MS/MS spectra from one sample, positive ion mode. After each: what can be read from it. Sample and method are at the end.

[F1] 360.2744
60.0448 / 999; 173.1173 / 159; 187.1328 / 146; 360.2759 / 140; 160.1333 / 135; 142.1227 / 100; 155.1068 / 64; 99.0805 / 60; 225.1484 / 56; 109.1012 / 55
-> Ion C19H38NO5+, likely [M+H]+ of C19H37NO5; structure open. RT = 3.0 min.
Peak assignments: 60.0448: C2H6NO+; 99.0805: C6H11O+; 109.1012: C8H13+; 142.1227: C8H16NO+; 155.1068: C9H15O2+; 160.1333: C8H18NO2+; 173.1173: C9H17O3+; 187.1328: C10H19O3+; 360.2759: C19H38NO5+ (precursor)

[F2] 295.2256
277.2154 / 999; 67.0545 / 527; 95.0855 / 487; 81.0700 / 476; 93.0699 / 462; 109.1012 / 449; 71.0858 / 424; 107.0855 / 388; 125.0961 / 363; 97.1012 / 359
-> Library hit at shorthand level: FA 18:3;O | C18H30O3 | [M+H]+. Only the carbons, unsaturation and extra oxygens of the chain are known. RT = 3.1 min.
Peak assignments: 67.0545: C5H7+; 71.0858: C5H11+; 81.0700: C6H9+; 93.0699: C7H9+; 95.0855: C7H11+; 97.1012: C7H13+; 107.0855: C8H11+; 109.1012: C8H13+; 125.0961: C8H13O+; 277.2154: C18H29O2+ (loss of H2O)

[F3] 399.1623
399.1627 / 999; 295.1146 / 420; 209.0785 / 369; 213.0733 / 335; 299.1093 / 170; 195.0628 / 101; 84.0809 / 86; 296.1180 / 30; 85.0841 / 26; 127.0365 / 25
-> Unassigned. RT = 3.1 min

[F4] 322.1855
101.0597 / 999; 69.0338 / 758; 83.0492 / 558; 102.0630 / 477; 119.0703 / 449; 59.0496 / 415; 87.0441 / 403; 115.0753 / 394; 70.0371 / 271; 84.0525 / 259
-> The ion is C14H28NO7+. RT = 3.0 min.
Peak assignments: 59.0496: C3H7O+; 69.0338: C4H5O+; 83.0492: C5H7O+; 87.0441: C4H7O2+; 101.0597: C5H9O2+; 115.0753: C6H11O2+; 119.0703: C5H11O3+

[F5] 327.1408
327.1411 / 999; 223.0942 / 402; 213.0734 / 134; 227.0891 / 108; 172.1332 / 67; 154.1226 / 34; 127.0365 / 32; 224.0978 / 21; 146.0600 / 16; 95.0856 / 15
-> Ion C14H24NaO7+, likely [M+Na]+ of C14H24O7; structure open. RT = 2.9 min.
Peak assignments: 127.0365: C4H8NaO3+; 213.0734: C8H14NaO5+; 223.0942: C10H16NaO4+; 227.0891: C9H16NaO5+; 327.1411: C14H24NaO7+ (precursor)
Structure candidates for C14H24O7 [M+Na]+, most likely first: CCOC(=O)CC(C)OC(=O)CC(C)OC(=O)CC(C)O: 23%; 6-[4-(4-hydroxybutanoyloxy)butanoyloxy]hexanoic acid, O=C(O)CCCCCOC(=O)CCCOC(=O)CCCO: 3%; something else: 74%

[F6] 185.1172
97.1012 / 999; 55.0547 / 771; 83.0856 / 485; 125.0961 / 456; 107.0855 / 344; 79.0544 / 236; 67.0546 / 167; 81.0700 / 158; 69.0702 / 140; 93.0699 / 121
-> Level 3: related to the [M+H-H2O]+ ion of Azelaic acid, O=C(O)CCCCCCCC(=O)O, with +CH2 (+14.0157 Da). 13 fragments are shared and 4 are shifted. Ion formula C10H17O3+. Probably one more CH2 (methylated form or homolog); the site is not known. The link is tentative. RT = 2.9 min.
Peak assignments: 55.0547: C4H7+; 67.0546: C5H7+; 69.0702: C5H9+; 79.0544: C6H7+; 81.0700: C6H9+; 83.0856: C6H11+; 93.0699: C7H9+ (loss of C3H8O3); 97.1012: C7H13+ (loss of C3H4O3); 107.0855: C8H11+ (loss of C2H6O3); 125.0961: C8H13O+ (loss of C2H4O2)

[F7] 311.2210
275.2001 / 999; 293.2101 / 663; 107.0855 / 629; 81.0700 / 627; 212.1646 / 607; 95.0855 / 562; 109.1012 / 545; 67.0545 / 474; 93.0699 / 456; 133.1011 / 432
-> The ion is C18H31O4+. Class: Fatty Acyls. RT = 3.0 min.
Peak assignments: 67.0545: C5H7+; 81.0700: C6H9+; 93.0699: C7H9+; 95.0855: C7H11+; 107.0855: C8H11+; 109.1012: C8H13+; 133.1011: C10H13+; 275.2001: C18H27O2+ (loss of 2 H2O); 293.2101: C18H29O3+ (loss of H2O)

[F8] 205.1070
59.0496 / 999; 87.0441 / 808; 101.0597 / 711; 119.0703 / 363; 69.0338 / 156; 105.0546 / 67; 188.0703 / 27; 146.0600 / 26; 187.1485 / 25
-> Ion C9H17O5+, likely [M+H]+ of C9H16O5; structure open. RT = 3.0 min.
Peak assignments: 59.0496: C3H7O+; 69.0338: C4H5O+; 87.0441: C4H7O2+; 101.0597: C5H9O2+; 105.0546: C4H9O3+; 119.0703: C5H11O3+ (loss of C4H6O2)
Structure candidates for C9H16O5 [M+H]+, most likely first: [(2R)-4-methoxy-4-oxobutan-2-yl] (3R)-3-hydroxybutanoate, COC(=O)CC(C)OC(=O)CC(C)O (in silico): 11%; something else: 89%

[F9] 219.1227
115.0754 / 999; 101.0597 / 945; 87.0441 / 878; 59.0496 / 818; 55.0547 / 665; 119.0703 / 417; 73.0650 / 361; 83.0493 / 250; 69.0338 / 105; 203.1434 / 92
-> Ion C10H19O5+, likely [M+H]+ of C10H18O5; structure open. RT = 3.0 min.
Peak assignments: 55.0547: C4H7+; 59.0496: C3H7O+; 69.0338: C4H5O+; 73.0650: C4H9O+; 83.0493: C5H7O+; 87.0441: C4H7O2+; 101.0597: C5H9O2+; 115.0754: C6H11O2+; 119.0703: C5H11O3+
Structure candidates for C10H18O5 [M+H]+, most likely first: 3-(3-hydroxypentanoyloxy)pentanoic acid, CCC(O)CC(=O)OC(CC)CC(=O)O: 4%; methyl 3-(3-hydroxybutanoyloxy)pentanoate, CCC(CC(=O)OC)OC(=O)CC(C)O: 4%; 3-(3-hydroxyhexanoyloxy)butanoic acid, CCCC(O)CC(=O)OC(C)CC(=O)O: 4%; something else: 88%

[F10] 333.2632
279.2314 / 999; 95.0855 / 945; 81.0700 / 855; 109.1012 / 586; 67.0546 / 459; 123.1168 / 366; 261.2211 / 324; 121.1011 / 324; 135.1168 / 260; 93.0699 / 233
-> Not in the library, but it fragments like 13,14-dihydro Prostaglandin F1-alpha (CCCCCC(O)CCC1C(O)CC(O)C1CCCCCCC(=O)O) offset by -26.0157 = -C2H2. (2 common, 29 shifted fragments) That gives C18H36O5 ([M+H]+). Probably C2H2 fewer; the site is not known. The formula is firmer than the structure. RT = 3.0 min.
Peak assignments: 67.0546: C5H7+; 81.0700: C6H9+; 93.0699: C7H9+; 95.0855: C7H11+; 109.1012: C8H13+; 121.1011: C9H13+; 123.1168: C9H15+; 135.1168: C10H15+; 261.2211: C18H29O+ (loss of H8O4); 279.2314: C18H31O2+ (loss of 3 H2O)

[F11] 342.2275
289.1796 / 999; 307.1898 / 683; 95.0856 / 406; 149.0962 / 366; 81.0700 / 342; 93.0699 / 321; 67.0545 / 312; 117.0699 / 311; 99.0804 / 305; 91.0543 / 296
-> The ion is C18H32NO5+. RT = 3.1 min.
Peak assignments: 67.0545: C5H7+; 81.0700: C6H9+; 91.0543: C7H7+; 93.0699: C7H9+; 95.0856: C7H11+; 99.0804: C6H11O+; 117.0699: C9H9+; 149.0962: C10H13O+; 289.1796: C18H25O3+ (loss of 2 H2O + NH3); 307.1898: C18H27O4+ (loss of H2O + NH3)

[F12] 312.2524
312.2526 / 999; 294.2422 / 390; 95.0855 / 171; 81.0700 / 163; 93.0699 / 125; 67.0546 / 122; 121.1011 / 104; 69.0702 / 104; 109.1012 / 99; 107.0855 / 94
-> The ion is C18H34NO3+. RT = 3.1 min.
Peak assignments: 67.0546: C5H7+; 69.0702: C5H9+; 81.0700: C6H9+; 93.0699: C7H9+; 95.0855: C7H11+; 107.0855: C8H11+; 109.1012: C8H13+; 121.1011: C9H13+; 294.2422: C18H32NO2+ (loss of H2O); 312.2526: C18H34NO3+ (precursor)

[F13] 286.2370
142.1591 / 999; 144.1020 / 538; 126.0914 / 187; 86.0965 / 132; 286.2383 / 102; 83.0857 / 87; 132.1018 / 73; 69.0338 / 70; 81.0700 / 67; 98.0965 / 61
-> Ion C16H32NO3+, likely [M+H]+ of C16H31NO3; structure open. RT = 2.9 min.
Peak assignments: 69.0338: C4H5O+; 81.0700: C6H9+; 83.0857: C6H11+; 86.0965: C5H12N+; 98.0965: C6H12N+; 126.0914: C7H12NO+; 132.1018: C6H14NO2+; 142.1591: C9H20N+; 144.1020: C7H14NO2+; 286.2383: C16H32NO3+ (precursor)

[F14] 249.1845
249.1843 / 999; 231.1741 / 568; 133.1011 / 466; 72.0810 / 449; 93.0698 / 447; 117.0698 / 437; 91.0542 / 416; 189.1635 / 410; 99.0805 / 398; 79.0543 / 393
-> The ion is C16H25O2+. RT = 3.1 min.
Peak assignments: 79.0543: C6H7+; 91.0542: C7H7+; 93.0698: C7H9+; 99.0805: C6H11O+; 117.0698: C9H9+; 133.1011: C10H13+; 189.1635: C14H21+ (loss of C2H4O2); 231.1741: C16H23O+ (loss of H2O); 249.1843: C16H25O2+ (precursor)

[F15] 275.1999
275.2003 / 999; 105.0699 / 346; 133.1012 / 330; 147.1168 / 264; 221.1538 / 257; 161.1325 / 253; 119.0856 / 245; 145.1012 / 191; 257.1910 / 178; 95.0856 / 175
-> The ion is C18H27O2+. RT = 3.0 min.
Peak assignments: 95.0856: C7H11+; 105.0699: C8H9+; 119.0856: C9H11+; 133.1012: C10H13+; 145.1012: C11H13+; 147.1168: C11H15+; 161.1325: C12H17+; 221.1538: C14H21O2+ (loss of C4H6); 257.1910: C18H25O+ (loss of H2O); 275.2003: C18H27O2+ (precursor)

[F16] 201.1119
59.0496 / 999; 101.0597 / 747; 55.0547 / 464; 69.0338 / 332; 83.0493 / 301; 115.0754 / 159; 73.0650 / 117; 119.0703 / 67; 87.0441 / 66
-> The ion is C10H17O4+. RT = 2.9 min.
Peak assignments: 55.0547: C4H7+; 59.0496: C3H7O+; 69.0338: C4H5O+; 73.0650: C4H9O+; 83.0493: C5H7O+; 87.0441: C4H7O2+; 101.0597: C5H9O2+; 115.0754: C6H11O2+ (loss of C4H6O2); 119.0703: C5H11O3+ (loss of C5H6O)

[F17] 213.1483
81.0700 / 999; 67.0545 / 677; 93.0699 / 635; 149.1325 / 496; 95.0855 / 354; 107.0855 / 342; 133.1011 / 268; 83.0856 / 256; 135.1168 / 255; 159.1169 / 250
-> The ion is C12H21O3+. RT = 3.1 min.
Peak assignments: 67.0545: C5H7+; 81.0700: C6H9+; 83.0856: C6H11+; 93.0699: C7H9+; 95.0855: C7H11+; 107.0855: C8H11+; 133.1011: C10H13+ (loss of C2H8O3); 135.1168: C10H15+ (loss of C2H6O3); 149.1325: C11H17+ (loss of CH2O2 + H2O); 159.1169: C12H15+ (loss of 3 H2O)

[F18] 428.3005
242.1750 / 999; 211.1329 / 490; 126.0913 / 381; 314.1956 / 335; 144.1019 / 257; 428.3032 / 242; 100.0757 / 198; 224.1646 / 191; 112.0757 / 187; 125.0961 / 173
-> The ion is C23H42NO6+. RT = 3.0 min.
Peak assignments: 100.0757: C5H10NO+; 112.0757: C6H10NO+; 125.0961: C8H13O+; 126.0913: C7H12NO+; 144.1019: C7H14NO2+; 211.1329: C12H19O3+; 224.1646: C13H22NO2+; 242.1750: C13H24NO3+; 314.1956: C16H28NO5+; 428.3032: C23H42NO6+ (precursor)

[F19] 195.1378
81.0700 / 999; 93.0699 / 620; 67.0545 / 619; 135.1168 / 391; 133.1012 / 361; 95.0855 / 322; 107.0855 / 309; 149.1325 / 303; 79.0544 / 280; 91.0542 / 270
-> The ion is C12H19O2+. RT = 3.1 min.
Peak assignments: 67.0545: C5H7+; 79.0544: C6H7+; 81.0700: C6H9+; 91.0542: C7H7+; 93.0699: C7H9+; 95.0855: C7H11+; 107.0855: C8H11+ (loss of C4H8O2); 133.1012: C10H13+ (loss of C2H6O2); 135.1168: C10H15+ (loss of C2H4O2); 149.1325: C11H17+ (loss of CH2O2)

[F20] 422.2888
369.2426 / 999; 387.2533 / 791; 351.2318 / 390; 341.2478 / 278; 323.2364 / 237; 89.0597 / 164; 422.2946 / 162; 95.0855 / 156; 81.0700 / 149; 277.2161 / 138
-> The ion is C24H40NO5+. RT = 3.0 min.
Peak assignments: 81.0700: C6H9+; 95.0855: C7H11+; 277.2161: C18H29O2+; 323.2364: C23H31O+ (loss of CH9NO4); 341.2478: C23H33O2+ (loss of CH7NO3); 351.2318: C24H31O2+ (loss of H9NO3); 369.2426: C24H33O3+ (loss of 2 H2O + NH3); 387.2533: C24H35O4+ (loss of H2O + NH3); 422.2946: C24H40NO5+ (precursor)

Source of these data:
Source given for the study: environmental samples
Instrument: Q Exactive
Preparation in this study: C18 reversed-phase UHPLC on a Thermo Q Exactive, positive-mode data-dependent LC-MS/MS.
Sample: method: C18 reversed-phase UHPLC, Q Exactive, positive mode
Data set: EMP 500 Metabolomics
Repository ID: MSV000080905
